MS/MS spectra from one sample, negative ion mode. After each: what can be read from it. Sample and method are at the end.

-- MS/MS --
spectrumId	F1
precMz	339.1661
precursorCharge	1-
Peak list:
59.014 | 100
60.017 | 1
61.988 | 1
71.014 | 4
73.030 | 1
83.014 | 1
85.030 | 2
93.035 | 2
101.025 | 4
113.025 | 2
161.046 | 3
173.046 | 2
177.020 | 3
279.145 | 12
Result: Likely formula C12H24O7 ([M+CH3COO]-, ion C14H27O9-). Energy setting: 27.5.
Peak formulas, by exact mass: 279.145 C12H23O7- loss of C2H4O2; 71.014 C3H3O2-; 59.014 C2H3O2-

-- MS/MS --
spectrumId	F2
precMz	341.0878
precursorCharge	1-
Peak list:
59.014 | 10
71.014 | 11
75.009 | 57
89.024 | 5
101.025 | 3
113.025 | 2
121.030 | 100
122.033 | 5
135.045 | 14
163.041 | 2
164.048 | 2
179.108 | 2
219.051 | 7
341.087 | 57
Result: Likely formula C15H18O9 ([M-H]-, ion C15H17O9-). Energy setting: 27.5.
Peak formulas, by exact mass: 341.087 precursor; 219.051 C8H11O7- loss of C7H6O2; 135.045 C8H7O2-; 121.030 C7H5O2-; 89.024 C3H5O3-; 75.009 C2H3O3-; 71.014 C3H3O2-; 59.014 C2H3O2-

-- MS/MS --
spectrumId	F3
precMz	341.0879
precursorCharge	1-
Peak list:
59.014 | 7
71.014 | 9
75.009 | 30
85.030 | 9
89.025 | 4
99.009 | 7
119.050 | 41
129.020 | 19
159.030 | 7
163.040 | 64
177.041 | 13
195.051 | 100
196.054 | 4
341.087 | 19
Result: Likely formula C15H18O9 ([M-H]-, ion C15H17O9-). Energy setting: 27.5.
Candidates for C15H18O9 [M-H]-, with the chance of each: O=C(C=Cc1ccc(O)cc1)OC(C(=O)O)C(O)C(O)C(O)CO (in silico) (12%); O=C(C=Cc1ccc(O)cc1)OCC(O)C(O)C(O)C(O)C(=O)O (in silico) (3%); something else (85%)
Peak formulas, by exact mass: 341.087 precursor; 195.051 C6H11O7- loss of C9H6O2; 177.041 C6H9O6- loss of C9H8O3; 163.040 C9H7O3- loss of C6H10O6; 159.030 C6H7O5- loss of C9H10O4; 129.020 C5H5O4-; 119.050 C8H7O-; 99.009 C4H3O3-; 89.025 C3H5O3-; 85.030 C4H5O2-; 75.009 C2H3O3-; 71.014 C3H3O2-; 59.014 C2H3O2-

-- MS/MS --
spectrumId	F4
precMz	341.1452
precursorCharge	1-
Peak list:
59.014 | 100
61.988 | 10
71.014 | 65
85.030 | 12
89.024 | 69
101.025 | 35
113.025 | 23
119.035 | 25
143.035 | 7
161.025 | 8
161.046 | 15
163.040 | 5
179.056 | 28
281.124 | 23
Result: Ion formula C13H25O10-; adduct and structure open. Energy setting: 27.5.
Peak formulas, by exact mass: 281.124 C11H21O8- loss of C2H4O2; 179.056 C6H11O6- loss of C7H14O4; 163.040 C9H7O3- loss of C4H18O7; 161.046 C6H9O5- loss of C7H16O5; 161.025 C9H5O3- loss of C4H20O7; 143.035 C6H7O4- loss of C7H18O6; 119.035 C4H7O4-; 113.025 C5H5O3-; 101.025 C4H5O3-; 89.024 C3H5O3-; 85.030 C4H5O2-; 71.014 C3H3O2-; 59.014 C2H3O2-

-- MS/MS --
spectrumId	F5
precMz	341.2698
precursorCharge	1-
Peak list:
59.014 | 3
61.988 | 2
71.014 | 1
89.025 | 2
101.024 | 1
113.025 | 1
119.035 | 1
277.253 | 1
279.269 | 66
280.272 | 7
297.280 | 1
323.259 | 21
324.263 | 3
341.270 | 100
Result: Likely formula C20H38O4 ([M-H]-, ion C20H37O4-). Likely class: Fatty Acyls. Energy setting: 27.5.
Candidates for C20H38O4 [M-H]-, with the chance of each: Eicosanedioic acid, O=C(O)CCCCCCCCCCCCCCCCCCC(=O)O (29%); 2,6,10,14-tetramethylhexadecanedioic acid, CC(CCCC(C)CCCC(C)C(=O)O)CCCC(C)CC(=O)O (8%); something else (63%)
Peak formulas, by exact mass: 341.270 precursor; 323.259 C20H35O3- loss of H2O; 279.269 C19H35O- loss of CH2O3; 59.014 C2H3O2-

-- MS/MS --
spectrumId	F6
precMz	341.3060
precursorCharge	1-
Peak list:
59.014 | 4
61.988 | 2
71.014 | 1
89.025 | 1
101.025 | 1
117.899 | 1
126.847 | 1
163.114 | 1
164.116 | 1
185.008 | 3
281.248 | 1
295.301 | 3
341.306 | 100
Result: Ion formula C21H41O3-; adduct and structure open. Energy setting: 27.5.
Peak formulas, by exact mass: 341.306 precursor; 295.301 C20H39O- loss of CH2O2; 281.248 C18H33O2- loss of C3H8O; 163.114 C11H15O- loss of C10H26O2; 101.025 C4H5O3-; 89.025 C3H5O3-; 71.014 C3H3O2-; 59.014 C2H3O2-

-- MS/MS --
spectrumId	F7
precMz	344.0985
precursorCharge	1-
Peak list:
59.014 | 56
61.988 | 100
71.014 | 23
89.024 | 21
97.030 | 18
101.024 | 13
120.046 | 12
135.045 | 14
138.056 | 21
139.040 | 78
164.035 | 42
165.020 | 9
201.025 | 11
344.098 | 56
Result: The ion is best explained as C14H18NO9-. Energy setting: 27.5.
Peak formulas, by exact mass: 344.098 precursor; 201.025 C4H9O9- loss of C10H9N; 165.020 C8H5O4- loss of C6H13NO5; 164.035 C8H6NO3- loss of C6H12O6; 139.040 C7H7O3-; 138.056 C7H8NO2-; 135.045 C8H7O2-; 120.046 C7H6NO-; 101.024 C4H5O3-; 97.030 C5H5O2-; 89.024 C3H5O3-; 71.014 C3H3O2-; 59.014 C2H3O2-

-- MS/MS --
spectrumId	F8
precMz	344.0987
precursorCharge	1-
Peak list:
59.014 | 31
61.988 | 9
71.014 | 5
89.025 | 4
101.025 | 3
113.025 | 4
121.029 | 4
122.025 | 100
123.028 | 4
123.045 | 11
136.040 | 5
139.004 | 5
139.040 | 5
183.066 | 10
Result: Ion formula probably C14H18NO9-. Energy setting: 27.5.
Peak formulas, by exact mass: 183.066 C9H11O4- loss of C5H7NO5; 139.040 C7H7O3-; 136.040 C7H6NO2-; 123.045 C7H7O2-; 122.025 C6H4NO2-; 121.029 C7H5O2-; 89.025 C3H5O3-; 71.014 C3H3O2-; 59.014 C2H3O2-

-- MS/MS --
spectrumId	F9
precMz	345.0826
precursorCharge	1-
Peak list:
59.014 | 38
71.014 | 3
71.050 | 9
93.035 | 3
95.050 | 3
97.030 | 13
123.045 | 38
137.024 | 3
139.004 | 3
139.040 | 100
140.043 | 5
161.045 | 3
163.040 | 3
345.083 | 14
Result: Likely formula C14H18O10 ([M-H]-, ion C14H17O10-). Likely class: Organooxygen compounds. Energy setting: 27.5.
Peak formulas, by exact mass: 345.083 precursor; 139.040 C7H7O3-; 123.045 C7H7O2-; 97.030 C5H5O2-; 71.050 C4H7O-; 59.014 C2H3O2-

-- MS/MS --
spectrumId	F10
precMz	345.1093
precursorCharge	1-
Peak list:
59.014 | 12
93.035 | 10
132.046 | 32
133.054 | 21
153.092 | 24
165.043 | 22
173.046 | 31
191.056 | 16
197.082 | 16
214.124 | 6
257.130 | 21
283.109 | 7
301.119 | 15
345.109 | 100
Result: Likely formula C17H18N2O6 ([M-H]-, ion C17H17N2O6-). Energy setting: 27.5.
Peak formulas, by exact mass: 345.109 precursor; 301.119 C16H17N2O4- loss of CO2; 283.109 C16H15N2O3- loss of CH2O3; 257.130 C15H17N2O2- loss of C2O4; 214.124 C14H16NO- loss of C3HNO5; 197.082 C10H13O4- loss of C7H4N2O2; 191.056 C7H11O6- loss of C10H6N2; 173.046 C7H9O5- loss of C10H8N2O; 165.043 C8H7NO3-•; 153.092 C9H13O2- loss of C8H4N2O4; 133.054 C8H7NO-•; 132.046 C8H6NO-; 93.035 C6H5O-; 59.014 C2H3O2-

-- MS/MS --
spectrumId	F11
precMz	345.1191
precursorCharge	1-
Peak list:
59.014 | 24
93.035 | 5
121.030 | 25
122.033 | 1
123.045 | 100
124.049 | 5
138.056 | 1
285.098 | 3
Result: C13H18O7, seen as [M+CH3COO]-. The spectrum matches Salicin, OCc1ccccc1OC1OC(CO)C(O)C(O)C1O (MSI level 2). Isomers are not excluded. Compound class: Organic oxygen compounds > Organooxygen compounds. Energy setting: 27.5.
Peak formulas, by exact mass: 123.045 C7H7O2-; 121.030 C7H5O2-; 93.035 C6H5O-; 59.014 C2H3O2-

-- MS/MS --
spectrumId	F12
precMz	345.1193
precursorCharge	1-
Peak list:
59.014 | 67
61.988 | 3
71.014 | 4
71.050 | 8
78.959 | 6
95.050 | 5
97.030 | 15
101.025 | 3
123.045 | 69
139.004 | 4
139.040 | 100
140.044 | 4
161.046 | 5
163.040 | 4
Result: Ion formula C15H21O9-; adduct and structure open. Energy setting: 27.5.
Peak formulas, by exact mass: 161.046 C6H9O5- loss of C9H12O4; 139.040 C7H7O3-; 123.045 C7H7O2-; 97.030 C5H5O2-; 95.050 C6H7O-; 71.050 C4H7O-; 71.014 C3H3O2-; 59.014 C2H3O2-

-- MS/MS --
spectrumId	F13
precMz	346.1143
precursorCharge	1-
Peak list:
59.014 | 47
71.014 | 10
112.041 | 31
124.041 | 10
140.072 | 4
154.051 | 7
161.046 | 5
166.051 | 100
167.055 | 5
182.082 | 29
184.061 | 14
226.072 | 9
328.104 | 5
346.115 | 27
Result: Likely formula C14H21NO9 ([M-H]-, ion C14H20NO9-). Energy setting: 27.5.
Peak formulas, by exact mass: 346.115 precursor; 328.104 C14H18NO8- loss of H2O; 226.072 C10H12NO5- loss of C4H8O4; 184.061 C8H10NO4- loss of C6H10O5; 182.082 C9H12NO3- loss of C5H8O6; 166.051 C8H8NO3- loss of C6H12O6; 161.046 C6H9O5- loss of C8H11NO4; 154.051 C7H8NO3- loss of C7H12O6; 140.072 C7H10NO2-; 124.041 C6H6NO2-; 112.041 C5H6NO2-; 71.014 C3H3O2-; 59.014 C2H3O2-

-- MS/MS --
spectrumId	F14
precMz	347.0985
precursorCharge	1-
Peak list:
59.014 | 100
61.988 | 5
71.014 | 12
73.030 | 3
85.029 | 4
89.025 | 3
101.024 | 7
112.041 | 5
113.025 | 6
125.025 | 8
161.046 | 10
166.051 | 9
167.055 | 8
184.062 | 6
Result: Ion formula C14H19O10-; adduct and structure open. Likely class: Organooxygen compounds. Energy setting: 27.5.
Candidates, with the chance of each: Glucosylisomaltol, CC(=O)c1occc1OC1OC(CO)C(O)C(O)C1O as [M+CH3COO]- (19%); CC(=O)OCC1OC(O)C(OC(C)=O)C(OC(C)=O)C1OC(C)=O as [M-H]- (8%); Cc1occc(=O)c1OC1OC(CO)C(O)C(O)C1O as [M+CH3COO]- (7%); CC(=O)OCC1OC(OC(C)=O)C(O)C(OC(C)=O)C1OC(C)=O as [M-H]- (5%); CC(=O)OCC1OC(OC(C)=O)C(OC(C)=O)C(O)C1OC(C)=O as [M-H]- (4%); something else (57%)
Peak formulas, by exact mass: 161.046 C6H9O5- loss of C8H10O5; 125.025 C6H5O3-; 113.025 C5H5O3-; 101.024 C4H5O3-; 71.014 C3H3O2-; 59.014 C2H3O2-

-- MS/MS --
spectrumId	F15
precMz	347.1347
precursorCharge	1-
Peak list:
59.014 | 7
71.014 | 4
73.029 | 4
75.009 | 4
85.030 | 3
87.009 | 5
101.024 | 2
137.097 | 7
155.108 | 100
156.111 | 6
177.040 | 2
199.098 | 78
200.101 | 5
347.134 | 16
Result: Ion formula C15H23O9-; adduct and structure open. Energy setting: 27.5.
Peak formulas, by exact mass: 347.134 precursor; 199.098 C10H15O4- loss of C5H8O5; 155.108 C9H15O2- loss of C6H8O7; 137.097 C9H13O-; 87.009 C3H3O3-; 73.029 C3H5O2-; 59.014 C2H3O2-

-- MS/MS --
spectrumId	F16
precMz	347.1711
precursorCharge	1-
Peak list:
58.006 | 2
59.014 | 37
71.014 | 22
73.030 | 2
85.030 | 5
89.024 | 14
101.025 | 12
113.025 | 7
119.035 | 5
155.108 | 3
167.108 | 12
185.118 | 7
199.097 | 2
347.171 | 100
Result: Likely formula C16H28O8 ([M-H]-, ion C16H27O8-). Energy setting: 27.5.
Peak formulas, by exact mass: 347.171 precursor; 199.097 C10H15O4- loss of C6H12O4; 185.118 C10H17O3- loss of C6H10O5; 167.108 C10H15O2- loss of C6H12O6; 155.108 C9H15O2- loss of C7H12O6; 119.035 C4H7O4-; 113.025 C5H5O3-; 101.025 C4H5O3-; 89.024 C3H5O3-; 85.030 C4H5O2-; 73.030 C3H5O2-; 71.014 C3H3O2-; 59.014 C2H3O2-

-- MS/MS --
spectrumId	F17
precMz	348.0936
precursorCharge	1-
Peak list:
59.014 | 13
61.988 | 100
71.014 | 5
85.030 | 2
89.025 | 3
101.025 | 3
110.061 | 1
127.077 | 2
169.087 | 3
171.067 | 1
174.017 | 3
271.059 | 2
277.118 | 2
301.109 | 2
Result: Ion formula probably C13H18NO10-. Energy setting: 27.5.
Peak formulas, by exact mass: 71.014 C3H3O2-; 59.014 C2H3O2-

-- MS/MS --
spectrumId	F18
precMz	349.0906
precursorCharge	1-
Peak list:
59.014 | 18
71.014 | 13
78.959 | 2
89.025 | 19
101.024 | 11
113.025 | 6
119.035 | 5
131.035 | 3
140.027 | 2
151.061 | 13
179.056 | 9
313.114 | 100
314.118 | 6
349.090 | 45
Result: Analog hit: maltitol | OCC(O)C(O)C(OC1OC(CO)C(O)C(O)C1O)C(O)CO | [M+Cl]- | delta -30.0106 | -CH2O. Formula C11H22O10, [M+Cl]-. Treat the relationship as a lead only. Energy setting: 27.5.
Peak formulas, by exact mass: 349.090 precursor; 313.114 C11H21O10- loss of HCl; 179.056 C6H11O6- loss of C5H11ClO4; 151.061 C5H11O5- loss of C6H11ClO5; 131.035 C5H7O4-; 119.035 C4H7O4-; 113.025 C5H5O3-; 101.024 C4H5O3-; 89.025 C3H5O3-; 71.014 C3H3O2-; 59.014 C2H3O2-

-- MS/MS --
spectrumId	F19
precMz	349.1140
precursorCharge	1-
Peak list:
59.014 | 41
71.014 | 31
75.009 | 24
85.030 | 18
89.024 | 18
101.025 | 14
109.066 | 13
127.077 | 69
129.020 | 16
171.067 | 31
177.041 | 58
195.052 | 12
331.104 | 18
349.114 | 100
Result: Ion formula C14H21O10-; adduct and structure open. Energy setting: 27.5.
Peak formulas, by exact mass: 349.114 precursor; 331.104 C14H19O9- loss of H2O; 195.052 C6H11O7- loss of C8H10O3; 177.041 C6H9O6- loss of C8H12O4; 171.067 C8H11O4- loss of C6H10O6; 129.020 C5H5O4-; 127.077 C7H11O2-; 109.066 C7H9O-; 101.025 C4H5O3-; 89.024 C3H5O3-; 85.030 C4H5O2-; 75.009 C2H3O3-; 71.014 C3H3O2-; 59.014 C2H3O2-

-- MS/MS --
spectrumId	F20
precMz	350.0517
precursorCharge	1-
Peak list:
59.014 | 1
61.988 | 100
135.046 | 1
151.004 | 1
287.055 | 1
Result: Formula only (level 4): ion C15H12NO9-; adduct uncertain. Energy setting: 27.5.

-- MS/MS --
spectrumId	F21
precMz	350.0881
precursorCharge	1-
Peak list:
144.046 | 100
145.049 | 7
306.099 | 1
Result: Likely formula C16H17NO8 ([M-H]-, ion C16H16NO8-). Energy setting: 27.5.
Candidates for C16H17NO8 [M-H]-, with the chance of each: O=C(O)c1cc(OC2OC(CO)C(O)C(O)C2O)nc2ccccc12 (in silico) (7%); O=C(O)c1nc2ccccc2cc1OC1OC(CO)C(O)C(O)C1O (in silico) (6%); something else (87%)
Peak formulas, by exact mass: 144.046 C9H6NO-

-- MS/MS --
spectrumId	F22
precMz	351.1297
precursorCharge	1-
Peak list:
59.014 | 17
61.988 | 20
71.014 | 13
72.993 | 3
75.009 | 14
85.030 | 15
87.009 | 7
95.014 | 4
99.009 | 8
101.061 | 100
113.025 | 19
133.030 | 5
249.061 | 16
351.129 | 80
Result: Ion formula C14H23O10-; adduct and structure open. Energy setting: 27.5.
Peak formulas, by exact mass: 351.129 precursor; 249.061 C9H13O8- loss of C5H10O2; 133.030 C8H5O2-; 113.025 C5H5O3-; 101.061 C5H9O2-; 99.009 C4H3O3-; 95.014 C5H3O2-; 87.009 C3H3O3-; 85.030 C4H5O2-; 75.009 C2H3O3-; 71.014 C3H3O2-; 59.014 C2H3O2-

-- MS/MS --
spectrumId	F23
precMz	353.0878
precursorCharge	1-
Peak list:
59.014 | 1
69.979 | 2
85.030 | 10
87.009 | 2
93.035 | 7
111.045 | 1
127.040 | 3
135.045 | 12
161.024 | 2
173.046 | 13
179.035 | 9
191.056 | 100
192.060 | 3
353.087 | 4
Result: [M-H]- of C16H18O9: Chlorogenic Acid, O=C(C=Cc1ccc(O)c(O)c1)OC1CC(O)(C(=O)O)CC(O)C1O. Likely class: Organooxygen compounds. Energy setting: 27.5.
Candidates for C16H18O9 [M-H]-, with the chance of each: Chlorogenic Acid, O=C(C=Cc1ccc(O)c(O)c1)OC1CC(O)(C(=O)O)CC(O)C1O (90%); something else (10%)
Peak formulas, by exact mass: 353.087 precursor; 191.056 C7H11O6- quinate; 179.035 C9H7O4- caffeate; 173.046 C7H9O5- (*C1CC(O)(C(=O)O)CC(O)C1O); 135.045 C8H7O2- (*C=Cc1ccc(O)c(O)c1); 93.035 C6H5O-; 85.030 C4H5O2-

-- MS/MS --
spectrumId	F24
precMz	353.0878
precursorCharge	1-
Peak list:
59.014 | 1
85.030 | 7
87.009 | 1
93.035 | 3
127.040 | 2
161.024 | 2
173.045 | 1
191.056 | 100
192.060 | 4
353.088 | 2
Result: Chlorogenic Acid, C16H18O9, [M-H]-, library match (level 2). SMILES c1cc(C=CC(=O)OC2CC(O)(C(=O)O)CC(O)C2O)cc(O)c1O Could also be 1-Caffeoylquinic acid (O=C(C=Cc1ccc(O)c(O)c1)OC1(C(=O)O)CC(O)C(O)C(O)C1). Class: Organic oxygen compounds > Organooxygen compounds. Energy setting: 27.5.
Peak formulas, by exact mass: 353.088 precursor; 191.056 C7H11O6- loss of C9H6O3; 161.024 C9H5O3- loss of C7H12O6; 127.040 C6H7O3-; 93.035 C6H5O-; 87.009 C3H3O3-; 85.030 C4H5O2-; 59.014 C2H3O2-

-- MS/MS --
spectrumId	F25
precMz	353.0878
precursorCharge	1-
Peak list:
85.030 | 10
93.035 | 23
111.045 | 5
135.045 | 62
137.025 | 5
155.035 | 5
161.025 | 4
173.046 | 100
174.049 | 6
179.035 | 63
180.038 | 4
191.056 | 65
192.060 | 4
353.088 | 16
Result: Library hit: Cryptochlorogenic acid; C16H18O9; [M-H]-; O=C(C=Cc1ccc(O)c(O)c1)OC1C(O)CC(O)(C(=O)O)CC1O. (Organooxygen compounds). Energy setting: 27.5.
Peak formulas, by exact mass: 353.088 precursor; 191.056 C7H11O6- quinate; 179.035 C9H7O4- caffeate; 173.046 C7H9O5- (*C1C(O)CC(O)(C(=O)O)CC1O); 161.025 C9H5O3- (*C(=O)C=Cc1ccc(O)c(O)c1); 155.035 C7H7O4- loss of C9H10O5; 137.025 C7H5O3-; 135.045 C8H7O2- (*C=Cc1ccc(O)c(O)c1); 111.045 C6H7O2-; 93.035 C6H5O-; 85.030 C4H5O2-

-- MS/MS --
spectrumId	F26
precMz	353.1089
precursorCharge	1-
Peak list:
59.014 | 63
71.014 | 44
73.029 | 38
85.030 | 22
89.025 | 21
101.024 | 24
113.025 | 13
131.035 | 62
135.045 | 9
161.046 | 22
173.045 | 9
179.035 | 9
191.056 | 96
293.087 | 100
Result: Ion formula probably C13H21O11-. Energy setting: 27.5.
Peak formulas, by exact mass: 293.087 C11H17O9- loss of C2H4O2; 191.056 C7H11O6- loss of C6H10O5; 179.035 C9H7O4- loss of C4H14O7; 173.045 C7H9O5- loss of C6H12O6; 161.046 C6H9O5- loss of C7H12O6; 135.045 C8H7O2-; 131.035 C5H7O4-; 113.025 C5H5O3-; 101.024 C4H5O3-; 89.025 C3H5O3-; 85.030 C4H5O2-; 73.029 C3H5O2-; 71.014 C3H3O2-; 59.014 C2H3O2-

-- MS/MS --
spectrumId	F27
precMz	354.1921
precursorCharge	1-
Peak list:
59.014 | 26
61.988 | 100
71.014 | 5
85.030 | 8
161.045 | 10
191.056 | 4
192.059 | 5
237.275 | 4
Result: Formula only (level 4): ion C18H28NO6-; adduct uncertain. Energy setting: 27.5.
Peak formulas, by exact mass: 191.056 C7H11O6- loss of C11H17N; 161.045 C6H9O5- loss of C12H19NO; 85.030 C4H5O2-; 71.014 C3H3O2-; 59.014 C2H3O2-

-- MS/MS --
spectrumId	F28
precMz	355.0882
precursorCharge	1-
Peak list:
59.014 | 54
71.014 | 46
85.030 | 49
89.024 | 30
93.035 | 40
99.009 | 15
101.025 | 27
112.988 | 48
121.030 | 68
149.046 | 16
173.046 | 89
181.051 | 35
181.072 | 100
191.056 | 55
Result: Ion formula C12H19O12-; adduct and structure open. Energy setting: 27.5.
Peak formulas, by exact mass: 191.056 C7H11O6- loss of C5H8O6; 181.072 C6H13O6- loss of C6H6O6; 181.051 C9H9O4- loss of C3H10O8; 173.046 C7H9O5- loss of C5H10O7; 149.046 C5H9O5-; 121.030 C7H5O2-; 112.988 C4HO4-; 101.025 C4H5O3-; 99.009 C4H3O3-; 93.035 C6H5O-; 89.024 C3H5O3-; 85.030 C4H5O2-; 71.014 C3H3O2-; 59.014 C2H3O2-

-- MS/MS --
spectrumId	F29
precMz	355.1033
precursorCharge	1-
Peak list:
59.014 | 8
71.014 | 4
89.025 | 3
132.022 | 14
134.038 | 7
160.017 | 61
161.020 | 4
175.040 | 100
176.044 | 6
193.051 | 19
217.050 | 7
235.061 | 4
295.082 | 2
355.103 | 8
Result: Likely formula C16H20O9 ([M-H]-, ion C16H19O9-). Likely class: Cinnamic acids and derivatives. Energy setting: 27.5.
Candidates for C16H20O9 [M-H]-, with the chance of each: COc1cc(C=CC(=O)OC2C(O)OC(CO)C(O)C2O)ccc1O (47%); HY-N2723, COc1cc(C=CC(=O)OCC2OC(O)C(O)C(O)C2O)ccc1O (4%); Feruloyl Hexoside, COc1cc(C=CC(=O)OC2OC(CO)C(O)C(O)C2O)ccc1O (4%); something else (45%)
Peak formulas, by exact mass: 355.103 precursor; 217.050 C12H9O4- loss of C4H10O5; 193.051 C10H9O4- loss of C6H10O5; 175.040 C10H7O3- loss of C6H12O6; 71.014 C3H3O2-; 59.014 C2H3O2-

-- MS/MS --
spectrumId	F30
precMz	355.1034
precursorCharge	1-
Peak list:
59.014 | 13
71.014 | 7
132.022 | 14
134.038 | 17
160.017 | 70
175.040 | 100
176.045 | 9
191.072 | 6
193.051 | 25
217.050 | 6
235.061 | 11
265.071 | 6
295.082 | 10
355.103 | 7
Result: Likely formula C16H20O9 ([M-H]-, ion C16H19O9-). Likely class: Cinnamic acids and derivatives. Energy setting: 27.5.
Candidates for C16H20O9 [M-H]-, with the chance of each: COc1cc(C=CC(=O)OC2C(O)OC(CO)C(O)C2O)ccc1O (47%); HY-N2723, COc1cc(C=CC(=O)OCC2OC(O)C(O)C(O)C2O)ccc1O (4%); Feruloyl Hexoside, COc1cc(C=CC(=O)OC2OC(CO)C(O)C(O)C2O)ccc1O (4%); something else (45%)
Peak formulas, by exact mass: 355.103 precursor; 295.082 C14H15O7- loss of C2H4O2; 265.071 C13H13O6- loss of C3H6O3; 235.061 C12H11O5- loss of C4H8O4; 217.050 C12H9O4- loss of C4H10O5; 193.051 C10H9O4- loss of C6H10O5; 191.072 C11H11O3- loss of C5H8O6; 175.040 C10H7O3- loss of C6H12O6; 134.038 C8H6O2-•; 71.014 C3H3O2-; 59.014 C2H3O2-

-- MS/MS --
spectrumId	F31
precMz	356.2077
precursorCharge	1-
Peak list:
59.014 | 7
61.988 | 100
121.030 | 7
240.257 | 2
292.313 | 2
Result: Ion formula C18H30NO6-; adduct and structure open. Energy setting: 27.5.
Peak formulas, by exact mass: 121.030 C7H5O2-; 59.014 C2H3O2-

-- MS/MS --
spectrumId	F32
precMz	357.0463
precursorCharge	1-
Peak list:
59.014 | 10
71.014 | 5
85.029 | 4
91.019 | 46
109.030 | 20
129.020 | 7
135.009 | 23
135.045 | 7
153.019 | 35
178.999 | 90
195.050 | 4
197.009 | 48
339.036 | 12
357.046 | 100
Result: Likely formula C14H14O11 ([M-H]-, ion C14H13O11-). Energy setting: 27.5.
Peak formulas, by exact mass: 357.046 precursor; 339.036 C14H11O10- loss of H2O; 197.009 C8H5O6- loss of C6H8O5; 153.019 C7H5O4-; 135.045 C8H7O2-; 129.020 C5H5O4-; 109.030 C6H5O2-; 85.029 C4H5O2-; 71.014 C3H3O2-; 59.014 C2H3O2-

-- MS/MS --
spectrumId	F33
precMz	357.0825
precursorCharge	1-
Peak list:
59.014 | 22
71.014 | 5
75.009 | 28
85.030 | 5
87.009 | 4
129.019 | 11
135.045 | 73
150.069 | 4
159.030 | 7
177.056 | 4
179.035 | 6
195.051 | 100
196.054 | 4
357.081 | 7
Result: Likely formula C15H18O10 ([M-H]-, ion C15H17O10-). Energy setting: 27.5.
Candidates for C15H18O10 [M-H]-, with the chance of each: O=C(C=Cc1ccc(O)c(O)c1)OC(C(=O)O)C(O)C(O)C(O)CO (in silico) (12%); O=C(C=Cc1ccc(O)c(O)c1)OCC(O)C(O)C(O)C(O)C(=O)O (in silico) (7%); O=C(C=Cc1ccc(O)c(O)c1)OC(=O)C(O)C(O)C(O)C(O)CO (4%); something else (77%)
Peak formulas, by exact mass: 357.081 precursor; 195.051 C6H11O7- loss of C9H6O3; 179.035 C9H7O4- loss of C6H10O6; 159.030 C6H7O5- loss of C9H10O5; 135.045 C8H7O2-; 129.019 C5H5O4-; 85.030 C4H5O2-; 75.009 C2H3O3-; 71.014 C3H3O2-; 59.014 C2H3O2-
